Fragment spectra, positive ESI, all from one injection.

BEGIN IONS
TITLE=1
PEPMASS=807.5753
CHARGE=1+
415.2795 100 C24H40NaO4+
416.2848 26
357.2784 12
807.5692 10 C48H80NaO8+ precursor
417.2891 8
417.3453 7
390.3798 6
336.2035 6
789.3922 6
420.2292 5
361.2243 5 C18H33O7+
349.1838 5
415.4382 5
499.2632 5 C27H40NaO7+
133.0939 5
412.2686 5
742.4267 5
804.9803 5
335.0758 5
379.0462 5
526.7289 5
607.4559 5
168.1409 5
379.2515 5 C22H35O5+
317.2441 5 C19H34NaO2+
375.2850 5 C22H40NaO3+
411.2742 5
493.1816 4
END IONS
The ion is C48H80NaO8+. Confidence 0.90. tR 1761 s.

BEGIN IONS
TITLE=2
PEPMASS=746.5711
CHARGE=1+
605.5518 100 C39H73O4+
606.5484 43 C38H72NO4+
746.5659 38 C41H81NO8P+ precursor
421.2284 24
453.3125 17
586.5413 14 C35H72NO5+
453.3210 14
265.2477 13
151.1499 13
422.2438 13
147.1166 12 C11H15+
239.8082 11
184.0737 11 C5H15NO4P+
343.2177 11
546.7656 11
139.1527 11
268.2926 11
742.9768 11
95.0800 10
159.1141 10
603.5293 10
744.9781 10
153.1636 10 C11H21+
184.1094 10 C6H19NO3P+
359.2153 10
321.2304 10
308.2987 9
423.2658 9
END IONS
The ion is C41H81NO8P+. Class: Glycerophospholipids. Confidence 0.92. tR 2182 s.

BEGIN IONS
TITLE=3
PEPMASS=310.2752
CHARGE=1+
292.2638 100 C19H34NO+
310.2719 29 C19H36NO2+ precursor
264.2695 17 C18H34N+
293.2670 12
149.0947 11 C10H13O+
308.2042 10
287.6812 9
105.0645 9
265.2660 9
109.0537 9
222.1864 8 C14H24NO+
276.2195 8
110.0569 8
109.1035 8
294.2672 8
273.2697 7
124.0669 7
261.1689 7
308.2518 7
308.1819 7
111.1170 6 C8H15+
290.1959 6
250.2128 6
190.1232 6
238.2160 6 C15H28NO+
111.0751 5
294.7458 4
179.1520 4
END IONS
The ion is C19H36NO2+. Confidence 0.94. tR 2318 s.

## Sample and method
Sample origin: Mus musculus
Acquired on: maXis
Sample: material: feces
Project: Autism MIA mouse model 20140808
Tags: proteomics
